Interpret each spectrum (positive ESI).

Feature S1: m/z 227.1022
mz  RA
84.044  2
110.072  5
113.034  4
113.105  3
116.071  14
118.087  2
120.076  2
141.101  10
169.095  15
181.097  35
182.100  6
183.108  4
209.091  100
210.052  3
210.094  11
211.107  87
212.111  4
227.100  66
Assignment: Ion formula probably C10H15N2O4+. Confidence 0.66. It comes off at 0.8 min.
Chance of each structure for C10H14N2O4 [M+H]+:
0.35 Cyclo(Pro-Glu), O=C(O)CCC1NC(=O)C2CCCN2C1=O
0.65 none of these
Peak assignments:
m/z 116.071 C5H10NO2+
m/z 141.101 C7H13N2O+ (C3H2O3 lost)
m/z 169.095 C8H13N2O2+ (C2H2O2 lost)
m/z 181.097 C9H13N2O2+ (CH2O2 lost)
m/z 209.091 C10H13N2O3+ (H2O lost)
m/z 227.100 precursor

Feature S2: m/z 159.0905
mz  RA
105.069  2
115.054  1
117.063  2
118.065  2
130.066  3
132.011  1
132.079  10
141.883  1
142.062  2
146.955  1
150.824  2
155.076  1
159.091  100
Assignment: Likely formula C10H10N2 ([M+H]+, ion C10H11N2+). Confidence 0.94. It comes off at 1.0 min.
Chance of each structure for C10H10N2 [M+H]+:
0.33 1,5-Naphthalenediamine, Nc1cccc2c(N)cccc12
0.67 none of these
Peak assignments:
m/z 105.069 C8H9+ (C2H2N2 lost)
m/z 115.054 C9H7+ (CH4N2 lost)
m/z 118.065 C8H8N+ (C2H3N lost)
m/z 130.066 C9H8N+ (CH3N lost)
m/z 132.079 C9H10N+ (HCN lost)
m/z 159.091 precursor

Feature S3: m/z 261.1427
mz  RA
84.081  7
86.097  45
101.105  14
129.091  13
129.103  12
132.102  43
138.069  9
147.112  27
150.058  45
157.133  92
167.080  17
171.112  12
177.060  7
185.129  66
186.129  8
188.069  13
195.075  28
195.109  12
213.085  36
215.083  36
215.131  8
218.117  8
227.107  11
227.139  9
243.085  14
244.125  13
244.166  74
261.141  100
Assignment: Likely formula C11H20N2O5 ([M+H]+, ion C11H21N2O5+). Likely class: Carboxylic acids and derivatives. Confidence 0.95. It comes off at 1.4 min.
Peak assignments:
m/z 84.081 C5H10N+
m/z 86.097 C5H12N+
m/z 129.091 C7H13O2+
m/z 129.103 C6H13N2O+
m/z 132.102 C6H14NO2+
m/z 147.112 C6H15N2O2+
m/z 157.133 C8H17N2O+
m/z 167.080 C8H11N2O2+ (C3H10O3 lost)
m/z 171.112 C8H15N2O2+ (C3H6O3 lost)
m/z 185.129 C9H17N2O2+ (C2H4O3 lost)
m/z 195.075 C9H11N2O3+ (C2H10O2 lost)
m/z 213.085 C9H13N2O4+ (C2H8O lost)
m/z 261.141 precursor

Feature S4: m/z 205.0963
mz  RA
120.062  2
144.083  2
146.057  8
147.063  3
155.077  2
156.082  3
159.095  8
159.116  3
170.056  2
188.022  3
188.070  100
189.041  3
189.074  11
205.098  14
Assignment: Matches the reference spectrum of Tryptophan. Formula C11H12N2O2, ion [M+H]+, structure NC(Cc1c[nH]c2ccccc12)C(=O)O. Ambiguous: O=C(O)CNCc1c[nH]c2ccccc12 fits too. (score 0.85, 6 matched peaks). It comes off at 1.5 min.
Peak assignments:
m/z 188.070 C11H10NO2+ (NH3 lost)
m/z 205.098 precursor

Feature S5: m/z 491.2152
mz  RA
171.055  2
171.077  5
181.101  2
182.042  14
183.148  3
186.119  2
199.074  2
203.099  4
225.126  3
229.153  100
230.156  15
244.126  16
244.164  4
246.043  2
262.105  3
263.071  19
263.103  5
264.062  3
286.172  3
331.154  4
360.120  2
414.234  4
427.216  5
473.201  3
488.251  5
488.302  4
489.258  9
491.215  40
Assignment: Likely formula C20H34N4O8S ([M+H]+, ion C20H35N4O8S+). Confidence 0.93. It comes off at 1.7 min.
Chance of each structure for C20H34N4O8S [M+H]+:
0.06 CC(C)CC(NC(=O)C1CCCN1C(=O)C(CC(=O)O)NC(=O)C(N)CCS(C)=O)C(=O)O (in silico)
0.05 CCC(C)C(NC(=O)C1CCCN1C(=O)C(CCS(C)=O)NC(=O)C(N)CC(=O)O)C(=O)O (in silico)
0.89 none of these
Peak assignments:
m/z 171.077 C7H11N2O3+
m/z 229.153 C11H21N2O3+
m/z 491.215 precursor

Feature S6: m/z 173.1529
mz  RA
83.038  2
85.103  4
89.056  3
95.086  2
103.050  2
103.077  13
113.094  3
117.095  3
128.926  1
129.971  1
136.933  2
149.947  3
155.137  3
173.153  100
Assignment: Likely formula C10H20O2 ([M+H]+, ion C10H21O2+). Confidence 0.94. It comes off at 5.5 min.
Chance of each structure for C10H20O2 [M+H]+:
0.30 Capric acid, CCCCCCCCCC(=O)O
0.19 Methyl nonanoate, CCCCCCCCC(=O)OC
0.07 methyl 7-methyloctanoate, COC(=O)CCCCCC(C)C
0.03 Pentyl 3-methylbutanoate, CCCCCOC(=O)CC(C)C
0.41 none of these
Peak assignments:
m/z 85.103 C6H13+ (C4H8O2 lost)
m/z 95.086 C7H11+ (C3H10O2 lost)
m/z 103.077 C5H11O2+ (C5H10 lost)
m/z 113.094 C7H13O+ (C3H8O lost)
m/z 173.153 precursor

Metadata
Organism or sample type: Staphylococcus epidermidis
Mass spectrometer: maXis
Sample metadata: material: bacterial culture supernatant extract; setting: healthy human skin isolate; extract: methanol; medium: Tryptic Soy Broth
Study: Staphylococcus healthy skin isolates
